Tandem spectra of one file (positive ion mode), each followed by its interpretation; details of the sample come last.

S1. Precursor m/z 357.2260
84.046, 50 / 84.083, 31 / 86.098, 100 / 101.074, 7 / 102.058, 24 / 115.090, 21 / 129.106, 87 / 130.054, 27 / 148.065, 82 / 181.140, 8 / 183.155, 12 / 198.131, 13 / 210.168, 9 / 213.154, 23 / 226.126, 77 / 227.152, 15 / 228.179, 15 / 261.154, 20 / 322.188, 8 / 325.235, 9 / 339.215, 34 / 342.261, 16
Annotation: No annotation. Retention 2.2 min.

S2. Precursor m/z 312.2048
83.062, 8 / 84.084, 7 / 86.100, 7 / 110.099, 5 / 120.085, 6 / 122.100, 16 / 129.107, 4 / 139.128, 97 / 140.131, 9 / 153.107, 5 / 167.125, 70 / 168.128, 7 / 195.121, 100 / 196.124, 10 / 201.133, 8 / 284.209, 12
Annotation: Unknown. Retention 2.2 min.

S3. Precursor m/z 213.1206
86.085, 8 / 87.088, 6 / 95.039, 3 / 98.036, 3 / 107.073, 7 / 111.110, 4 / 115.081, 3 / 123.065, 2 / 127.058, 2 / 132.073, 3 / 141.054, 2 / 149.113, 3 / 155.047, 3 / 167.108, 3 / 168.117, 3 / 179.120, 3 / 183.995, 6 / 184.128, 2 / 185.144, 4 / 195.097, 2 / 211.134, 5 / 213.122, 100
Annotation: Not annotated. Retention 3.2 min.

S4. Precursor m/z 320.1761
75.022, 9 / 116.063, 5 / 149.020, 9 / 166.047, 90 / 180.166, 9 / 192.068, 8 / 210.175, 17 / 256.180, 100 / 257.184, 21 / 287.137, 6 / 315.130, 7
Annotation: Unknown. Retention 3.3 min.

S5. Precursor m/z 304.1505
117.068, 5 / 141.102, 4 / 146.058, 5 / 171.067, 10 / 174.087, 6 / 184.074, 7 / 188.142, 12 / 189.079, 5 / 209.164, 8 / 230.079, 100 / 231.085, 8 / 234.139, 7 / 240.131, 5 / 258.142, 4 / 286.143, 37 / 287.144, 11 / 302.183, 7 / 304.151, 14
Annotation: No annotation. Retention 3.3 min.

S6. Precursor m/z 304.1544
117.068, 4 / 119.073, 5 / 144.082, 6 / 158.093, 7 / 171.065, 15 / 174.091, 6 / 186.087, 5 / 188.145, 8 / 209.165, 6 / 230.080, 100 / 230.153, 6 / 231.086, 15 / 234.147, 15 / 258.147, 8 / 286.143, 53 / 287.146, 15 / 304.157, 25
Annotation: Likely formula C17H21NO4 ([M+H]+, ion C17H22NO4+). Retention 3.3 min.
Assigned peaks: 304.157 = C17H22NO4+ (precursor); 286.143 = C17H20NO3+ (H2O lost); 258.147 = C16H20NO2+ (CH2O2 lost); 234.147 = C14H20NO2+ (C3H2O2 lost); 230.153 = C15H20NO+ (C2H2O3 lost); 230.080 = C13H12NO3+ (C4H10O lost); 174.091 = C11H12NO+; 171.065 = C8H11O4+; 144.082 = C10H10N+; 117.068 = C9H9+

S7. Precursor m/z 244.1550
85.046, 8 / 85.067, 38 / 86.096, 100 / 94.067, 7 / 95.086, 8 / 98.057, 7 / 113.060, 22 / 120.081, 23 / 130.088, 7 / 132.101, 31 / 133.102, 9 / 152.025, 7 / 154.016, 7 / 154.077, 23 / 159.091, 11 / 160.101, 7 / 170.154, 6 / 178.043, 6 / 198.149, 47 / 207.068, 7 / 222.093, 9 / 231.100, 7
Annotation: Composition C12H22NO4+; not identified further. Class: Carboxylic acids and derivatives. Retention 3.4 min.
Assigned peaks: 198.149 = C11H20NO2+ (CH2O2 lost); 170.154 = C10H20NO+ (C2H2O3 lost); 132.101 = C6H14NO2+; 130.088 = C6H12NO2+; 120.081 = C8H10N+; 113.060 = C6H9O2+; 95.086 = C7H11+; 86.096 = C5H12N+

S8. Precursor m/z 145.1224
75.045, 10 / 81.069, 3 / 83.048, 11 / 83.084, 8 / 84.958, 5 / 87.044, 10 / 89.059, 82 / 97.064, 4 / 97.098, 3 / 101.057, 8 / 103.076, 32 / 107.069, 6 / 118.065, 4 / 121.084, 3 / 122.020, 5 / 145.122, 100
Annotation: Likely formula C8H16O2 ([M+H]+, ion C8H17O2+). Class: Fatty Acyls. Retention 3.5 min.
Chance of each structure for C8H16O2 [M+H]+: octanoate, CCCCCCCC(=O)O, p=23%; 6-Methylheptanoic acid, CC(C)CCCCC(=O)O, p=5%; Methyl heptanoate, CCCCCCC(=O)OC, p=4%; not listed, p=68%
Assigned peaks: 145.122 = C8H17O2+ (precursor); 103.076 = C5H11O2+ (C3H6 lost); 97.064 = C6H9O+ (C2H8O lost); 87.044 = C4H7O2+ (C4H10 lost); 83.084 = C6H11+ (C2H6O2 lost); 83.048 = C5H7O+ (C3H10O lost); 81.069 = C6H9+ (C2H8O2 lost); 75.045 = C3H7O2+ (C5H10 lost)

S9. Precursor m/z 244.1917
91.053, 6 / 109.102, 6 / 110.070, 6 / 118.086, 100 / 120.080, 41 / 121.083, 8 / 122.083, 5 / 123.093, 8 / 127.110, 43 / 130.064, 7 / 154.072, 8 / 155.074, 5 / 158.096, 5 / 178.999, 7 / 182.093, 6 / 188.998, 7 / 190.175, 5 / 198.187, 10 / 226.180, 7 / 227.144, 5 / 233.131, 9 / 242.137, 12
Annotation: Likely formula C13H25NO3 ([M+H]+, ion C13H26NO3+). Class: Carboxylic acids and derivatives. Retention 3.5 min.
Chance of each structure for C13H25NO3 [M+H]+: 2-(octanoylamino)pentanoic acid, CCCCCCCC(=O)NC(CCC)C(=O)O, p=31%; Val-C8:0, CCCCCCCC(=O)NC(C(=O)O)C(C)C, p=20%; not listed, p=49%
Assigned peaks: 226.180 = C13H24NO2+ (H2O lost); 127.110 = C8H15O+; 120.080 = C8H10N+; 118.086 = C5H12NO2+; 109.102 = C8H13+; 91.053 = C7H7+

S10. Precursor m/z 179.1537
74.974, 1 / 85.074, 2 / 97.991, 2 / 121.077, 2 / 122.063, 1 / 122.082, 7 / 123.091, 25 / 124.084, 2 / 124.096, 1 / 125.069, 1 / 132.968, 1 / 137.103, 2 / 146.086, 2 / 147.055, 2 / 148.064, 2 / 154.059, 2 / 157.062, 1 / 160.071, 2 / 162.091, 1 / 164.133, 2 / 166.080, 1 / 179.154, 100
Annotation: Likely formula C11H18N2 ([M+H]+, ion C11H19N2+). Retention 3.6 min.
Chance of each structure for C11H18N2 [M+H]+: Cc1cnc(C)c(CCC(C)C)n1, p=19%; 5-Isopentyl-2,3-dimethylpyrazine, Cc1ncc(CCC(C)C)nc1C, p=6%; 3,5-dimethyl-2-(3-methylbutyl)pyrazine, Cc1cnc(CCC(C)C)c(C)n1, p=4%; not listed, p=71%
Assigned peaks: 179.154 = C11H19N2+ (precursor); 123.091 = C7H11N2+ (C4H8 lost); 121.077 = C7H9N2+ (C4H10 lost); 85.074 = C4H9N2+ (C7H10 lost)

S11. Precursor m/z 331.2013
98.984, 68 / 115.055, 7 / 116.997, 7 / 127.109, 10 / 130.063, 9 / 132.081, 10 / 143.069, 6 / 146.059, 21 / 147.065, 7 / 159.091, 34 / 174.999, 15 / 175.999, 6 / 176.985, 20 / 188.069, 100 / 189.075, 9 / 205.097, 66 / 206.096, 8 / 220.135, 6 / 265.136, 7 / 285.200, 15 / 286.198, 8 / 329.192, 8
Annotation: Likely formula C19H26N2O3 ([M+H]+, ion C19H27N2O3+). Retention 3.7 min.
Chance of each structure for C19H26N2O3 [M+H]+: Trp-C8:0, CCCCCCCC(=O)NC(Cc1c[nH]c2ccccc12)C(=O)O, p=30%; not listed, p=70%
Assigned peaks: 265.136 = C17H17N2O+ (C2H10O2 lost); 220.135 = C13H18NO2+; 205.097 = C11H13N2O2+; 188.069 = C11H10NO2+; 159.091 = C10H11N2+; 146.059 = C9H8NO+; 143.069 = C7H11O3+; 132.081 = C9H10N+; 130.063 = C9H8N+; 115.055 = C9H7+

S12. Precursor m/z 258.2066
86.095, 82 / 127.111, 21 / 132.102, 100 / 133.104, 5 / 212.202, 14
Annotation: Likely formula C14H27NO3 ([M+H]+, ion C14H28NO3+). Class: Carboxylic acids and derivatives. Retention 3.7 min.
Chance of each structure for C14H27NO3 [M+H]+: Leu-C8:0, CCCCCCCC(=O)NC(CC(C)C)C(=O)O, p=14%; 3-methyl-2-(octanoylamino)pentanoic acid, CCCCCCCC(=O)NC(C(=O)O)C(C)CC (in silico), p=6%; not listed, p=80%
Assigned peaks: 212.202 = C13H26NO+ (CH2O2 lost); 132.102 = C6H14NO2+; 127.111 = C8H15O+; 86.095 = C5H12N+

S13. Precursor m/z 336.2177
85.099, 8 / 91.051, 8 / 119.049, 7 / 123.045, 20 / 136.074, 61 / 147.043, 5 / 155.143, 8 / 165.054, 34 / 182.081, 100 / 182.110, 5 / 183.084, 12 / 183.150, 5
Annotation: C19H29NO4, [M+H]+: C10:0 N-Acyl Tyrosine or an isomer (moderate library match). c1cc(O)ccc1CC(NC(=O)CCCCCCCCC)C(=O)O. Belongs to Carboxylic acids and derivatives. Retention 3.8 min.
Assigned peaks: 182.081 = C9H12NO3+; 165.054 = C9H9O3+; 155.143 = C10H19O+; 147.043 = C9H7O2+; 136.074 = C8H10NO+; 123.045 = C7H7O2+; 119.049 = C8H7O+; 85.099 = C6H13+

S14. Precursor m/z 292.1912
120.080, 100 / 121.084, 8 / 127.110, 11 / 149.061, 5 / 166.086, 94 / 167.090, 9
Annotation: Putatively Phe-C8:0 (C17H25NO3, [M+H]+): CCCCCCCC(=O)NC(Cc1ccccc1)C(=O)O. Retention 3.8 min.
Assigned peaks: 166.086 = C9H12NO2+ from *NC(Cc1ccccc1)C(=O)O; 149.061 = C9H9O2+ from *C(Cc1ccccc1)C(=O)O; 127.110 = C8H15O+ from *C(=O)CCCCCCC; 120.080 = C8H10N+ phenylalanine immonium

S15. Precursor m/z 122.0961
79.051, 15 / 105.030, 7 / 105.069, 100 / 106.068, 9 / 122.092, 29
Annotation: Composition C8H12N+; not identified further. Retention 3.9 min.
Assigned peaks: 105.069 = C8H9+ (NH3 lost)

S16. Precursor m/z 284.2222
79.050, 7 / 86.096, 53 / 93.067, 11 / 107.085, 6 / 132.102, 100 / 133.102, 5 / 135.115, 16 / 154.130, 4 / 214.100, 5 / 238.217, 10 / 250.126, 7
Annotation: Composition C16H30NO3+; not identified further. Retention 4.1 min.
Assigned peaks: 238.217 = C15H28NO+ (CH2O2 lost); 135.115 = C10H15+; 133.102 = C10H13+; 132.102 = C6H14NO2+; 107.085 = C8H11+; 86.096 = C5H12N+

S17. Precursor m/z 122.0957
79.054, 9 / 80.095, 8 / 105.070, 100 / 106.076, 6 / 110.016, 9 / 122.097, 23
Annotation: Composition C8H12N+; not identified further. Retention 4.9 min.
Assigned peaks: 122.097 = C8H12N+ (precursor); 105.070 = C8H9+ (NH3 lost); 79.054 = C6H7+ (C2H5N lost)

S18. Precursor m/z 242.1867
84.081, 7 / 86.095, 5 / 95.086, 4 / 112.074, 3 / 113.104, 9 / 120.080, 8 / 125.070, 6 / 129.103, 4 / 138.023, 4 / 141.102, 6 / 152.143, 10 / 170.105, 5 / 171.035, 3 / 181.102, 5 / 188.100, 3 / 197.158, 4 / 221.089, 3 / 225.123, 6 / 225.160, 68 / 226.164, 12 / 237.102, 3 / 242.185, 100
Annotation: Ion formula probably C12H24N3O2+. Retention 5.6 min.
Assigned peaks: 242.185 = C12H24N3O2+ (precursor); 225.160 = C12H21N2O2+ (NH3 lost); 152.143 = C10H18N+ (C2H6N2O2 lost); 141.102 = C7H13N2O+; 129.103 = C6H13N2O+; 125.070 = C6H9N2O+; 120.080 = C8H10N+; 112.074 = C6H10NO+; 95.086 = C7H11+; 86.095 = C5H12N+; 84.081 = C5H10N+

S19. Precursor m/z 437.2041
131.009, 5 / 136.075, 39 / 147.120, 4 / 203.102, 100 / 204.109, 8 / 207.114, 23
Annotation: Likely formula C20H28N4O7 ([M+H]+, ion C20H29N4O7+). Retention 5.6 min.
Chance of each structure for C20H28N4O7 [M+H]+: CC(N)C(=O)NC(Cc1ccc(O)cc1)C(=O)N1CCCC1C(=O)NC(CO)C(=O)O (in silico), p=21%; not listed, p=79%
Assigned peaks: 203.102 = C8H15N2O4+; 136.075 = C8H10NO+; 131.009 = C3H3N2O4+

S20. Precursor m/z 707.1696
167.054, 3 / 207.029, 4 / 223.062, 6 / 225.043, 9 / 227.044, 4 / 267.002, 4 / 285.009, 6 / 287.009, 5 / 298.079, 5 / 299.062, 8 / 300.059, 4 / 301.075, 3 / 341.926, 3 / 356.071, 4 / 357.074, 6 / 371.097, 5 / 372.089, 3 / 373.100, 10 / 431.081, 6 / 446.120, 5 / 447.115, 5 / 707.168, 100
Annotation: Unknown. Retention 7.9 min.

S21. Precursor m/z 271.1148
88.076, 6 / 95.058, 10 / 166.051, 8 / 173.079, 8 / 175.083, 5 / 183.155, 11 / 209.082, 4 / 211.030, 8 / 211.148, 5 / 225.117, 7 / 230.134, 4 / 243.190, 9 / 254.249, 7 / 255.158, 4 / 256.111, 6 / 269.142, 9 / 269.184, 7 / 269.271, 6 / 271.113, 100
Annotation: Not annotated. Retention 9.5 min.

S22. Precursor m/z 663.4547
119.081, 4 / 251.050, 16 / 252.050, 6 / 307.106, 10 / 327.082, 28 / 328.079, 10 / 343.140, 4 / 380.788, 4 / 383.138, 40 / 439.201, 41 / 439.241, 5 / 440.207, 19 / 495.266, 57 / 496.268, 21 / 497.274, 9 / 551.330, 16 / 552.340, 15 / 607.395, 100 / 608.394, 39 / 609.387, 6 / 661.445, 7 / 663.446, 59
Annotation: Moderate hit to Tris(2,4-di-tert-butylphenyl)phosphate, CC(C)(C)c1ccc(OP(=O)(Oc2ccc(C(C)(C)C)cc2C(C)(C)C)Oc2ccc(C(C)(C)C)cc2C(C)(C)C)c(C(C)(C)C)c1; C42H63O4P as [M+H]+. The formula is firmer than the structure. Class: Organic acids and derivatives > Organic phosphoric acids and derivatives. Retention 9.6 min.
Assigned peaks: 663.446 = C42H64O4P+ (precursor); 607.395 = C38H56O4P+ (C4H8 lost); 551.330 = C34H48O4P+; 495.266 = C30H40O4P+; 439.201 = C26H32O4P+; 383.138 = C22H24O4P+

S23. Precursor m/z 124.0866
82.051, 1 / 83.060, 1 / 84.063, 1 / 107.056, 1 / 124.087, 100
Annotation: Composition C6H10N3+; not identified further. Retention 10.0 min.
Assigned peaks: 124.087 = C6H10N3+ (precursor); 83.060 = C4H7N2+ (C2H3N lost)

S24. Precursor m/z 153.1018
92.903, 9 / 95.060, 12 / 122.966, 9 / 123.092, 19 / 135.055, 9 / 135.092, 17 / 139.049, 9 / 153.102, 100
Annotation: Likely formula C8H12N2O ([M+H]+, ion C8H13N2O+). Retention 12.0 min.
Assigned peaks: 153.102 = C8H13N2O+ (precursor); 135.092 = C8H11N2+ (H2O lost); 123.092 = C7H11N2+ (CH2O lost); 95.060 = C5H7N2+ (C3H6O lost)

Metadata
Organism: Staphylococcus haemolyticus
MS platform: maXis 4G
Study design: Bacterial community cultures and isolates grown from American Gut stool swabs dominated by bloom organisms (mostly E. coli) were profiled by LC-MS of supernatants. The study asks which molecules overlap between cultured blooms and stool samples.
Material: culture supernatant
Medium: tryptic soy broth
Extract: solid-phase extraction, methanol eluate
Project: AMG Bloom Attack
Accession: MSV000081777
